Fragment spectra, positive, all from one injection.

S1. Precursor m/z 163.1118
105.034 : 10000 = C7H5O+ (C4H10 lost)
131.049 : 2825
107.085 : 1827 = C8H11+ (C3H4O lost)
163.112 : 1464 = precursor
140.030 : 1448
103.054 : 1244 = C8H7+ (C3H8O lost)
145.102 : 1044 = C11H13+ (H2O lost)
93.070 : 848 = C7H9+ (C4H6O lost)
135.117 : 784 = C10H15+ (CO lost)
135.080 : 672 = C9H11O+ (C2H4 lost)
81.070 : 641 = C6H9+ (C5H6O lost)
121.101 : 605 = C9H13+ (C2H2O lost)
91.891 : 544
75.879 : 508
Ion formula C11H15O+; adduct and structure open. Observed at 274 s.

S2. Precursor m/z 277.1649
125.096 : 10000 = C8H13O+
97.101 : 7949 = C7H13+
203.128 : 6226 = C10H19O4+ (C3H6O2 lost)
259.154 : 4795 = C13H23O5+ (H2O lost)
107.086 : 3513 = C8H11+
227.128 : 2607 = C12H19O4+ (CH6O2 lost)
189.112 : 2556 = C9H17O4+ (C4H8O2 lost)
135.080 : 2346 = C9H11O+
83.086 : 2219 = C6H11+
153.091 : 1772
121.101 : 1716 = C9H13+
93.070 : 1493 = C7H9+
55.055 : 1432 = C4H7+
167.107 : 1208 = C10H15O2+
Ion C13H25O6+, likely [M+H]+ of C13H24O6; structure open. Observed at 205 s.
Candidates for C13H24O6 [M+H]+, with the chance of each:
  9-O-(2,3-dihydroxypropyl) 1-O-methyl nonanedioate, COC(=O)CCCCCCCC(=O)OCC(O)CO (in silico), p=14%
  something else, p=86%

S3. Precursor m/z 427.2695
59.050 : 10000 = C3H7O+
109.065 : 2544 = C7H9O+
83.049 : 1373 = C5H7O+
107.086 : 1355 = C8H11+
125.096 : 1151 = C8H13O+
71.049 : 995 = C4H7O+
127.075 : 950 = C7H11O2+
93.070 : 919 = C7H9+
81.070 : 843 = C6H9+
99.044 : 826 = C5H7O2+
95.049 : 807 = C6H7O+
99.081 : 778 = C6H11O+
95.086 : 736 = C7H11+
55.055 : 655 = C4H7+
The ion is best explained as C23H39O7+. Observed at 222 s.

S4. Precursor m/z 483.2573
483.257 : 10000 = precursor
239.126 : 4700 = C11H20NaO4+
125.096 : 2771 = C8H13O+
295.152 : 2058 = C14H24NaO5+
267.121 : 1404 = C12H20NaO5+
211.094 : 1353 = C9H16NaO4+
97.101 : 1334 = C7H13+
189.112 : 1113 = C9H17O4+
171.101 : 858 = C9H15O3+
105.070 : 805 = C8H9+
107.086 : 741 = C8H11+
81.070 : 663 = C6H9+
93.070 : 609 = C7H9+
97.065 : 584 = C6H9O+
Ion C23H40NaO9+, likely [M+Na]+ of C23H40O9; structure open. Likely class: Glycerolipids. Observed at 281 s.
Candidates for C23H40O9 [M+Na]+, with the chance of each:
  CCOC(=O)CCCCCCCC(=O)OCC(CO)OC(=O)CCCCCCCC(=O)O (in silico), p=7%
  CCOC(=O)CCCCCCCC(=O)OCC(O)COC(=O)CCCCCCCC(=O)O (in silico), p=3%
  something else, p=90%

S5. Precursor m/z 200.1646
154.122 : 10000 = C9H16NO+ (C2H6O lost)
200.165 : 7075 = precursor
168.139 : 5469 = C10H18NO+ (CH4O lost)
109.101 : 4187 = C8H13+ (C3H9NO2 lost)
56.050 : 3059 = C3H6N+
95.086 : 1978 = C7H11+
69.070 : 1838 = C5H9+
141.050 : 1694
182.126 : 1594
137.096 : 1351 = C9H13O+ (C2H9NO lost)
67.055 : 1321 = C5H7+
154.063 : 1293
122.105 : 1141
119.086 : 1111 = C9H11+ (C2H11NO2 lost)
Ion formula C11H22NO2+; adduct and structure open. Observed at 202 s.

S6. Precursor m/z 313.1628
313.162 : 10000 = precursor
85.065 : 2169 = C5H9O+
125.097 : 1818 = C8H13O+
111.081 : 1782 = C7H11O+
121.102 : 1709 = C9H13+
83.050 : 1606 = C5H7O+
97.065 : 1444 = C6H9O+
93.070 : 1360 = C7H9+
129.092 : 1346 = C7H13O2+
277.190 : 1339
55.055 : 1260 = C4H7+
153.091 : 1252 = C9H13O2+
95.086 : 1234 = C7H11+
123.081 : 1220
Ion C14H26NaO6+, likely [M+Na]+ of C14H26O6; structure open. This ion alone may not settle the call. Observed at 223 s.

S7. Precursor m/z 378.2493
59.050 : 10000 = C3H7O+
101.060 : 1289 = C5H9O2+
83.049 : 1140 = C5H7O+
55.055 : 690 = C4H7+
343.212 : 553 = C18H31O6+ (H2O + NH3 lost)
Ion C18H36NO7+, likely [M+NH4]+ of C18H32O7; structure open. Observed at 202 s.

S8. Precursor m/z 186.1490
154.123 : 10000 = C9H16NO+ (CH4O lost)
186.149 : 5771 = precursor
109.101 : 3516 = C8H13+ (C2H7NO2 lost)
56.050 : 2957 = C3H6N+
95.086 : 1530 = C7H11+ (C3H9NO2 lost)
69.070 : 1414 = C5H9+
67.055 : 1331 = C5H7+
137.096 : 1284 = C9H13O+ (CH7NO lost)
119.086 : 928 = C9H11+ (CH9NO2 lost)
140.107 : 663 = C8H14NO+ (C2H6O lost)
91.054 : 604 = C7H7+ (C3H13NO2 lost)
136.113 : 600 = C9H14N+ (CH6O2 lost)
111.117 : 519 = C8H15+ (C2H5NO2 lost)
81.070 : 499 = C6H9+
Ion C10H20NO2+, likely [M+H]+ of C10H19NO2; structure open. Observed at 183 s.
Candidates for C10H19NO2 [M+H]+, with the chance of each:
  methyl 2-[1-(aminomethyl)cyclohexyl]acetate, COC(=O)CC1(CN)CCCCC1, p=50%
  something else, p=50%

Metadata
Sample origin: Homo sapiens
MS platform: Q Exactive
This injection: material: skin swab
Title: Pharm vs Control Skin study
